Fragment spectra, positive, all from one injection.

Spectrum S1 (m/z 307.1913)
81.072 3
83.086 3
85.031 4
91.058 5
95.015 3
95.050 3
107.086 5 C8H11+
109.065 12 C7H9O+
109.101 100 C8H13+
110.103 13
121.101 3
127.113 6 C8H15O+
137.060 9 C8H9O2+
145.109 3
151.080 4
159.126 3
164.044 3
205.993 3
216.075 4
255.071 4
263.174 3
277.159 4
282.886 6
303.194 3
305.179 4
What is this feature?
Composition C18H27O4+; not identified further. Elutes at 455 s.

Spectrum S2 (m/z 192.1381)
59.047 9
64.928 5
67.937 6
69.030 5
79.053 5
86.096 6 C5H12N+
91.054 67 C7H7+
91.906 9
93.070 5 C7H9+ (loss of C5H9NO)
95.051 9
107.050 12
109.064 17 C7H9O+ (loss of C5H9N)
115.969 6
116.002 6
116.967 17
117.071 5
119.050 100 C8H7O+ (loss of C4H11N)
120.053 13
123.970 7
128.964 7
132.965 5
133.055 9
133.064 14 C9H9O+ (loss of C3H9N)
134.016 9
134.077 9
135.043 17
135.050 24
139.078 6
143.083 8
144.959 5
152.021 11
165.982 10
167.977 5
169.949 6
187.958 9
192.137 20 C12H18NO+ precursor
Annotation?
Composition C12H18NO+; not identified further. Elutes at 484 s.

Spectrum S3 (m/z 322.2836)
83.060 6 C4H7N2+
95.060 100 C5H7N2+
96.063 11
112.087 61 C5H10N3+
113.096 4 C7H13O+
157.009 3
180.033 3
203.033 3
298.210 4
304.277 4
322.286 49 C19H36N3O+ precursor
Identity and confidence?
Likely formula C19H35N3O ([M+H]+, ion C19H36N3O+). Class: Fatty Acyls. Elutes at 503 s.
Possible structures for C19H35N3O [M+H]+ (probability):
- histamine-C14:0, CCCCCCCCCCCCCC(=O)NCCc1ncc[nH]1: 0.17
- other: 0.83

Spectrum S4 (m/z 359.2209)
91.061 9
95.018 5
105.076 8
107.084 8
109.101 100 C8H13+
110.102 10
110.112 5
117.071 5 C9H9+
118.066 5
119.084 4
121.066 19
127.113 8
128.069 5
131.085 10 C10H11+
133.100 13 C10H13+
139.113 5
143.085 10 C11H11+
146.075 5
149.098 5
161.057 5
161.093 7
173.082 7 C8H13O4+
173.088 7
174.073 4
189.091 15 C12H13O2+
189.128 7 C13H17O+
196.983 7
235.174 5
239.063 5
240.059 4
300.251 6
301.032 6
323.218 4
357.198 4
357.263 5
357.296 5
Which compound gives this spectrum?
Composition C22H31O4+; not identified further. Elutes at 515 s.

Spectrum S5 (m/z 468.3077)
86.096 14 C5H12N+
104.107 56 C5H14NO+
105.111 3
125.000 6 C2H6O4P+
184.073 100 C5H15NO4P+
185.077 6
285.243 3
468.310 33 C22H47NO7P+ precursor
Identity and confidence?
[M+H]+ of LPC 14:0, C22H46NO7P (rule-based lipid annotation). Elutes at 545 s.

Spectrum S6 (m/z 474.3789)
83.083 4
85.030 4
85.101 5 C6H13+
91.040 8
97.033 3
100.114 18
103.040 3 C4H7O3+
112.094 3
144.102 8 C7H14NO2+
145.108 3
162.117 14
168.960 7
173.093 3
183.060 4
183.121 3
219.147 3
235.996 3
236.147 36
237.152 4
239.232 3
285.222 4
312.778 3
313.270 12
313.292 5
325.779 5
344.205 4
395.355 6
414.199 4
416.993 4
419.253 4
440.341 4
453.112 4
456.362 4
457.334 3
465.853 3
474.379 100 C26H52NO6+ precursor
Best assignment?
lyso-DGTS or lyso-DGTA betaine lipid; LDGTS 16:0; C26H51NO6; [M+H]+. Branching and the place of the chain on the backbone are not determined. Elutes at 550 s.

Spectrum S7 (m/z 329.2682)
57.069 9 C4H9+
67.054 9 C5H7+
79.053 24 C6H7+
81.071 51 C6H9+
83.086 31 C6H11+
93.071 29
95.085 68 C7H11+
96.090 12
97.065 30 C6H9O+
97.103 37
98.985 9
107.086 30 C8H11+
109.102 36 C8H13+
111.082 19
111.118 12
121.102 100 C9H13+
122.103 17
123.117 19 C9H15+
125.094 14
135.117 39 C10H15+
137.132 15 C10H17+
137.138 9
139.112 15 C9H15O+
139.154 9
149.133 24 C11H17+
150.137 12
153.133 8
163.151 13
177.161 12
219.212 73
220.213 23
237.220 50 C16H29O+ (loss of C3H8O3)
238.224 10
239.230 8
243.909 8
311.261 31
Identity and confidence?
Likely formula C19H36O4 ([M+H]+, ion C19H37O4+). Class: Glycerolipids. Elutes at 565 s.

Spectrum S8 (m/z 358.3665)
55.053 18 C4H7+
60.044 33 C2H6NO+
69.071 10 C5H9+
81.068 17
83.086 8 C6H11+
85.103 14
95.086 25 C7H11+
97.100 8
97.108 6
104.968 12
109.103 10
121.102 11
122.978 6
123.118 8
132.986 10
137.139 6
166.968 6
182.082 6
186.021 9
191.109 6
225.123 6
255.053 7
271.015 12
280.113 7
296.326 9
309.905 6
310.346 28 C21H44N+ (loss of CH4O2)
311.346 6
311.355 8
322.354 9
340.180 10
340.303 7
340.357 100 C22H46NO+ (loss of H2O)
341.360 24
355.245 8
358.364 43 C22H48NO2+ precursor
Annotation?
Composition C22H48NO2+; not identified further. Elutes at 572 s.

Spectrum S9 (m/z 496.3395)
86.097 9 C5H12N+
104.107 38 C5H14NO+
125.000 4 C2H6O4P+
184.073 100 C5H15NO4P+
185.077 4
496.342 18 C24H51NO7P+ precursor
Best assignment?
[M+H]+ of LPC 16:0, C24H50NO7P (rule-based lipid annotation). Elutes at 577 s.

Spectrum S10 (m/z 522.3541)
86.096 9 C5H12N+
104.107 47 C5H14NO+
105.110 3
125.001 4
184.073 100 C5H15NO4P+
185.076 5
522.356 23 C26H53NO7P+ precursor
What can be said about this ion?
lysophosphatidylcholine; LPC 18:1; C26H52NO7P; [M+H]+. The chain is known only by its carbons and double bonds. Elutes at 589 s.

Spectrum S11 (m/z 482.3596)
86.096 18 C5H12N+
104.107 100 C5H14NO+
105.113 3
125.001 13 C2H6O4P+
184.074 33 C5H15NO4P+
341.306 3
482.360 32 C24H53NO6P+ precursor
What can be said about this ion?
Lipid LPC O-16:0 (C24H52NO6P, [M+H]+); chains and positions are not fixed. Elutes at 590 s.

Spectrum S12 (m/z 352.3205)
55.054 31 C4H7+
57.070 22 C4H9+
67.055 14 C5H7+
79.056 18
81.071 52 C6H9+
83.085 30 C6H11+
93.071 23 C7H9+
95.086 100 C7H11+
97.069 25
97.101 18 C7H13+
99.083 14
107.085 17 C8H11+
109.101 72 C8H13+
111.118 16
121.105 45
123.116 24 C9H15+
127.110 13
135.118 16
135.124 18
137.131 18
141.124 19
151.154 15
155.116 12
167.142 15 C11H19O+
191.147 18
195.176 14
200.118 12
209.157 26
221.233 16
314.998 18
317.278 14
335.295 86 C22H39O2+ (loss of NH3)
335.316 23
336.300 36
338.358 13
350.260 14
What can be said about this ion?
Composition C22H42NO2+; not identified further. Elutes at 632 s.

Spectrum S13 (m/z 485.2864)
85.102 4
95.085 4
98.984 8
155.010 11 C3H8O5P+
173.021 4 C3H10O6P+
313.273 100 C19H37O3+
314.278 19
What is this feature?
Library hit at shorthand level: LPG 16:0 | C22H45O9P | [M+H]+. Compound class: lysophosphatidylglycerol. Elutes at 653 s.

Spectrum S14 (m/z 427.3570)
69.070 8 C5H9+
81.070 13 C6H9+
83.085 5 C6H11+
93.069 7 C7H9+
95.086 10 C7H11+
97.066 4
97.101 10 C7H13+
105.069 7 C8H9+
107.086 7 C8H11+
109.101 16 C8H13+
111.120 6
119.089 3
121.102 8 C9H13+
123.117 5 C9H15+
125.058 3
130.081 4
133.102 4 C10H13+
135.079 4
135.117 8 C10H15+
137.137 4
145.101 6 C11H13+
147.119 7
149.132 5 C11H17+
157.099 6
159.116 10
161.095 4
161.132 7 C12H17+
163.111 3 C11H15O+
175.113 10
175.147 5
201.127 3 C14H17O+
201.163 4 C15H21+
391.347 4
409.353 4
410.355 4 C29H46O+•
427.358 100 C29H47O2+ precursor
Best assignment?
Composition C29H47O2+; not identified further. Elutes at 681 s.
Possible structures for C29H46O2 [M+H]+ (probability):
- CC(=O)OC1CCC2(C)C(=CCC3C2CCC2(C)C(=C(C)CCCC(C)C)CCC32)C1: 0.15
- other: 0.85

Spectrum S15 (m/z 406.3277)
109.102 4 C8H13+
117.066 2
121.096 4
133.089 5 C9H11N+•
137.137 3
140.037 2
159.117 3 C12H15+
161.135 4
195.122 8
200.860 3
201.146 2
203.075 2
210.188 3
212.104 5
228.182 4
233.225 2
242.854 5
245.103 3
324.317 2
330.277 4 C20H37NNaO+ (loss of C3H8O2)
338.906 3
345.414 3
357.005 4
358.297 3
358.311 4
360.296 3
360.324 50 C22H43NNaO+ (loss of CH2O2)
360.353 10
360.884 3
361.283 2
361.318 7
361.336 12
369.132 3
370.209 3
386.348 2
406.330 100 C23H45NNaO3+ precursor
What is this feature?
Likely formula C23H45NO3 ([M+Na]+, ion C23H45NNaO3+). Another ion of the same compound would help confirm this. Elutes at 684 s.

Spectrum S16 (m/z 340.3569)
57.069 5 C4H9+
71.085 4 C5H11+
81.070 3 C6H9+
82.072 1
83.085 4 C6H11+
85.101 2 C6H13+
88.075 11 C4H10NO+
93.070 2 C7H9+
95.086 3 C7H11+
97.101 6 C7H13+
100.033 2
100.077 3
102.092 6 C5H12NO+
109.102 2 C8H13+
109.109 2
111.118 2
114.091 3 C6H12NO+
116.107 3 C6H14NO+
121.099 3
123.116 2 C9H15+
135.117 2 C10H15+
139.123 2
153.134 2
163.154 1
178.171 1
206.140 2
251.252 2
282.283 2
282.302 2
304.317 2
305.149 2
321.314 2
321.332 2
322.319 2
338.343 4
340.358 100 C22H46NO+ precursor
What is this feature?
Likely formula C22H45NO ([M+H]+, ion C22H46NO+). Elutes at 709 s.
Possible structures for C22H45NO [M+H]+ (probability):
- Docosanamide, CCCCCCCCCCCCCCCCCCCCCC(N)=O: 0.44
- other: 0.56

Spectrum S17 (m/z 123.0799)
55.055 15 C4H7+ (loss of C4H4O)
77.039 11 C6H5+ (loss of C2H6O)
79.055 11 C6H7+ (loss of C2H4O)
84.058 5
89.038 9 C7H5+ (loss of CH6O)
93.057 5
93.070 19 C7H9+ (loss of CH2O)
95.049 4 C6H7O+ (loss of C2H4)
96.048 4
104.048 4
105.070 7 C8H9+ (loss of H2O)
108.057 12 C7H8O+•
109.052 4
112.039 8
121.087 5
123.080 100 C8H11O+ precursor
Identity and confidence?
Likely formula C8H10O ([M+H]+, ion C8H11O+). Elutes at 742 s.

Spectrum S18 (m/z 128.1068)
55.050 33
55.055 49 C4H7+ (loss of C3H7NO)
56.047 14
58.065 48 C3H8N+ (loss of C4H6O)
59.055 14
59.061 58
60.045 81 C2H6NO+ (loss of C5H8)
69.070 86 C5H9+ (loss of C2H5NO)
70.066 31 C4H8N+ (loss of C3H6O)
72.078 29
81.073 29
83.069 14
86.082 11
88.075 38 C4H10NO+ (loss of C3H4)
98.062 42
126.054 25
128.107 100 C7H14NO+ precursor
Best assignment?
Composition C7H14NO+; not identified further. Elutes at 813 s.

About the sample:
Organism or sample type: Dictyotales
Instrument: UHPLC-ESI-MS qTof
Preparation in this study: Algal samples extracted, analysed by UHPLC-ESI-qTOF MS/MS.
Project: Dictyotales metabolomes and phylogeny project
Tags: Dictyotales, Biogeography, Chemotaxonomy, Phylogeny
MassIVE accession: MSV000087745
